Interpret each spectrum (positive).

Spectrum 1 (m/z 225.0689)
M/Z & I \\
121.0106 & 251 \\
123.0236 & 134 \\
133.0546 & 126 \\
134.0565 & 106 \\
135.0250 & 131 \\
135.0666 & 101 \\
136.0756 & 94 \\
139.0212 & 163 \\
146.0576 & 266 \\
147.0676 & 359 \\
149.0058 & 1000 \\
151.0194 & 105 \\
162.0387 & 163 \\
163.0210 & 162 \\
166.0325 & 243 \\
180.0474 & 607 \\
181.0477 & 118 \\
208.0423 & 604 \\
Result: Ion C10H13N2O2S+, likely [M+H]+ of C10H12N2O2S; structure open. RT = 0.7 min.
Chance of each structure for C10H12N2O2S [M+H]+: NCCc1cc(O)c2c(c1)SCC(=O)N2 (in silico), p=0.06; NCCc1cc(O)c2c(c1)SC(=O)CN2 (in silico), p=0.04; NCCc1ccc(O)c2c1SC(C=O)N2, p=0.03; NCCc1ccc(O)c2c1SCC(=O)N2 (in silico), p=0.03; not listed, p=0.84
Assigned peaks: 121.0106 C7H5S+; 135.0250 C8H7S+ loss of C2H6N2O2; 135.0666 C8H9NO+•; 136.0756 C8H10NO+ loss of C2H3NOS; 139.0212 C7H7OS+ loss of C3H6N2O; 147.0676 C9H9NO+•; 149.0058 C8H5OS+ loss of C2H8N2O; 163.0210 C9H7OS+ loss of CH6N2O; 180.0474 C9H10NOS+ loss of CH3NO; 208.0423 C10H10NO2S+ loss of NH3

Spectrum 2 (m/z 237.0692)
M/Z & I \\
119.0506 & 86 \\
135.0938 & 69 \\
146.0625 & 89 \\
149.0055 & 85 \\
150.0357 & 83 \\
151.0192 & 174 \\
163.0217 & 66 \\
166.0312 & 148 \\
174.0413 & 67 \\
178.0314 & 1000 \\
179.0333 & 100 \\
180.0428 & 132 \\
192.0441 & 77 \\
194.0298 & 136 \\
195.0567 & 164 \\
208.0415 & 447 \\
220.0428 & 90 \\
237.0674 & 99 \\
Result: Ion C11H13N2O2S+, likely [M+H]+ of C11H12N2O2S; structure open. RT = 1.0 min.
Assigned peaks: 149.0055 C8H5OS+ loss of C3H8N2O; 150.0357 C8H8NS+ loss of C3H5NO2; 166.0312 C8H8NOS+ loss of C3H5NO; 178.0314 C9H8NOS+ loss of C2H5NO; 208.0415 C10H10NO2S+ loss of CH3N; 220.0428 C11H10NO2S+ loss of NH3; 237.0674 C11H13N2O2S+ precursor

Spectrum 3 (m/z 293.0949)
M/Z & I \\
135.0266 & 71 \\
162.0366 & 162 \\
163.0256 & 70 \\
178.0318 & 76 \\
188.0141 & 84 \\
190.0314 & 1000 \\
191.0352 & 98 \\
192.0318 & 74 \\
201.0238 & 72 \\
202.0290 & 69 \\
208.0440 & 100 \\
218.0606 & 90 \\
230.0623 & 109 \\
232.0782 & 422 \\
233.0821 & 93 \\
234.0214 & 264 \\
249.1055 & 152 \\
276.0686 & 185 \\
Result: Ion C14H17N2O3S+; neutral C14H16N2O3S, RDBE 8; structure open. RT = 2.7 min.
Assigned peaks: 135.0266 C8H7S+; 162.0366 C9H8NS+; 178.0318 C9H8NOS+; 190.0314 C10H8NOS+; 230.0623 C13H12NOS+ loss of CH5NO2; 232.0782 C13H14NOS+ loss of CH3NO2; 234.0214 C11H8NO3S+ loss of C3H9N; 249.1055 C13H17N2OS+ loss of CO2; 276.0686 C14H14NO3S+ loss of NH3

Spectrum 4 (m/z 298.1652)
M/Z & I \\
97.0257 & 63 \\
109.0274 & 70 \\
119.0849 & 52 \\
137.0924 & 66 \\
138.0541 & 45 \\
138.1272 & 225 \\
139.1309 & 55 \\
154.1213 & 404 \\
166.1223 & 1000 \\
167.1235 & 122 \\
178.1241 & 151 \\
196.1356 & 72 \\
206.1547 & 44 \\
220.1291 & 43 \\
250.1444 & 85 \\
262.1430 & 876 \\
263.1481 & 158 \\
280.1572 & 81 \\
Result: Ion formula C15H24NO5+; adduct and structure open. RT = 3.1 min.
Assigned peaks: 109.0274 C6H5O2+; 119.0849 C9H11+; 138.0541 C7H8NO2+; 138.1272 C9H16N+; 154.1213 C9H16NO+; 166.1223 C10H16NO+; 262.1430 C15H20NO3+ loss of 2 H2O

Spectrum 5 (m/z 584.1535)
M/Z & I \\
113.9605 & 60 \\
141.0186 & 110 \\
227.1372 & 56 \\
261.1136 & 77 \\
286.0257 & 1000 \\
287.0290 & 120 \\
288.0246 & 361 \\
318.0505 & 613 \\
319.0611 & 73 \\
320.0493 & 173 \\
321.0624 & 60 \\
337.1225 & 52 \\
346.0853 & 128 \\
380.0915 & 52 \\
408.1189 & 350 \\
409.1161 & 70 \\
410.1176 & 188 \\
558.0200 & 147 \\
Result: Ion C26H31ClNO12+, likely [M+H]+ of C26H30ClNO12; structure open. RT = 4.5 min.
Chance of each structure for C26H30ClNO12 [M+H]+: CCOC(=O)c1c(COCCOC2OC(C(=O)O)C(O)C(O)C2O)nc(C)c(C(=O)OC)c1-c1ccccc1Cl (in silico), p=0.11; not listed, p=0.89
Assigned peaks: 141.0186 C6H5O4+; 286.0257 C15H9ClNO3+; 288.0246 C11H11ClNO6+; 318.0505 C16H13ClNO4+; 337.1225 C24H17O2+; 408.1189 C20H23ClNO6+

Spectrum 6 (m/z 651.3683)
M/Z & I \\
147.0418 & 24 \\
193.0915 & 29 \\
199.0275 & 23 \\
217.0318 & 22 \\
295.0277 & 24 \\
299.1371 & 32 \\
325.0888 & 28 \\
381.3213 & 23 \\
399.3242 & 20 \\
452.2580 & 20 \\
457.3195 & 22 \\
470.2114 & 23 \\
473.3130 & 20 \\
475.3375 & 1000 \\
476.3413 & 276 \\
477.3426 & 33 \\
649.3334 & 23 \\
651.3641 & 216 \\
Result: Ion C33H56NaO11+, likely [M+Na]+ of C33H56O11; structure open. Class: Steroids and steroid derivatives. RT = 4.9 min.
Chance of each structure for C33H56O11 [M+Na]+: CC(CC(CC(C)(C)O)OC1OC(C(=O)O)C(O)C(O)C1O)C1CCC2C3C(O)CC4CC(O)CCC4(C)C3CC(O)C12C, p=0.10; not listed, p=0.90
Assigned peaks: 475.3375 C27H48NaO5+; 651.3641 C33H56NaO11+ precursor

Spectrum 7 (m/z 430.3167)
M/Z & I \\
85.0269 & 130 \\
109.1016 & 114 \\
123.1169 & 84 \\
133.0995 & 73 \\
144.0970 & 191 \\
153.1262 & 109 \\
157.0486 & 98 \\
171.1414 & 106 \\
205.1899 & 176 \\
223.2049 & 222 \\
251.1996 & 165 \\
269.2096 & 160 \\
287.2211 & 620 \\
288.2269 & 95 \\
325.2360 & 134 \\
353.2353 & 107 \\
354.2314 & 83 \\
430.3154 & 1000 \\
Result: Ion formula C23H44NO6+; adduct and structure open. RT = 5.2 min.
Assigned peaks: 109.1016 C8H13+; 123.1169 C9H15+; 153.1262 C10H17O+; 157.0486 C7H9O4+; 223.2049 C15H27O+; 251.1996 C16H27O2+; 269.2096 C16H29O3+; 287.2211 C16H31O4+; 325.2360 C19H33O4+; 430.3154 C23H44NO6+ precursor

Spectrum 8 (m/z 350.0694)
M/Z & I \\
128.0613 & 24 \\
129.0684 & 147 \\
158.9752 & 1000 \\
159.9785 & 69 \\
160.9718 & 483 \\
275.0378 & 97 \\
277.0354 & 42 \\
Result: Ion formula C18H18Cl2NO2+; adduct and structure open. RT = 5.5 min.
Assigned peaks: 129.0684 C10H9+; 158.9752 C7H5Cl2+; 275.0378 C16H13Cl2+ loss of C2H5NO2

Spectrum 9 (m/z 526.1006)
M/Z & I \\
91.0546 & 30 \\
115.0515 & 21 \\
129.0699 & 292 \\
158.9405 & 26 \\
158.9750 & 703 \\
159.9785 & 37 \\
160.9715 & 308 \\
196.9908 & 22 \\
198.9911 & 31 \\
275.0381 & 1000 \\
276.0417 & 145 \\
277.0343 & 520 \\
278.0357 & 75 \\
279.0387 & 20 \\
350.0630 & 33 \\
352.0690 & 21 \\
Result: Ion formula C24H26Cl2NO8+; adduct and structure open. Class: Organooxygen compounds. RT = 5.5 min.
Assigned peaks: 129.0699 C10H9+; 158.9750 C7H5Cl2+; 160.9715 C4HO7+; 275.0381 C16H13Cl2+; 277.0343 C13H9O7+

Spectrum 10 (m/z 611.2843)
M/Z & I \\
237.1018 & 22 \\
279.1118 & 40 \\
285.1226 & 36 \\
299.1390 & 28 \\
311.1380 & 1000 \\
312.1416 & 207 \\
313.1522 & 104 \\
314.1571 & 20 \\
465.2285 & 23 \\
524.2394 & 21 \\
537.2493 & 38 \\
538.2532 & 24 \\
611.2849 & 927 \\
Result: Ion C35H39N4O6+, likely [M+H]+ of C35H38N4O6; structure open. RT = 6.5 min.
Chance of each structure for C35H38N4O6 [M+H]+: C=CC1=C(C)C(C=c2[nH]c(=Cc3[nH]c(C=C4NC(=O)C(C)=C4C=C)c(C)c3CCC(=O)OC)c(CCC(=O)OC)c2C)=NC1=O, p=0.30; C=CC1=C(C)C(C=C2NC(=O)C(CCC(=O)OC)=C2C)=NC1=Cc1[nH]c(C=C2NC(=O)C(CCC(=O)OC)=C2C)c(C=C)c1C, p=0.04; C=CC1=C(C)C(=O)NC1=Cc1[nH]c(C=c2[nH]c(=CC3=NC(=O)C(C)=C3C=C)c(C)c2CCC(=O)OC)c(CCC(=O)OC)c1C, p=0.03; not listed, p=0.63
Assigned peaks: 279.1118 C17H15N2O2+; 311.1380 C18H19N2O3+; 313.1522 C18H21N2O3+; 611.2849 C35H39N4O6+ precursor

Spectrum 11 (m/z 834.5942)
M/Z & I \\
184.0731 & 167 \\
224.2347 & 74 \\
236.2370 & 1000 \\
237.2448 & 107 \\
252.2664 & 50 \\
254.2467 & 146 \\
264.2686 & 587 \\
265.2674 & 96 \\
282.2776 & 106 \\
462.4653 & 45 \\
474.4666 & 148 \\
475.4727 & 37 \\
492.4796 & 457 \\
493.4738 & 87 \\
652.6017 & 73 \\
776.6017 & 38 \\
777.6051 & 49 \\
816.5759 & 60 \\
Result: Ion C44H84NO13+, likely [M+H]+ of C44H83NO13; structure open. RT = 8.8 min.
Assigned peaks: 184.0731 C9H12O4+•; 236.2370 C16H30N+; 252.2664 C17H34N+; 254.2467 C16H32NO+; 264.2686 C18H34N+; 282.2776 C18H36NO+; 462.4653 C31H60NO+; 474.4666 C32H60NO+; 816.5759 C44H82NO12+ loss of H2O

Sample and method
Organism: Homo sapiens
Instrument: maXis
Study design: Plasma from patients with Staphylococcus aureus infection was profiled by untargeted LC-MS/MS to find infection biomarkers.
Sample metadata: material: plasma
Study: S aureus infection biomarkers
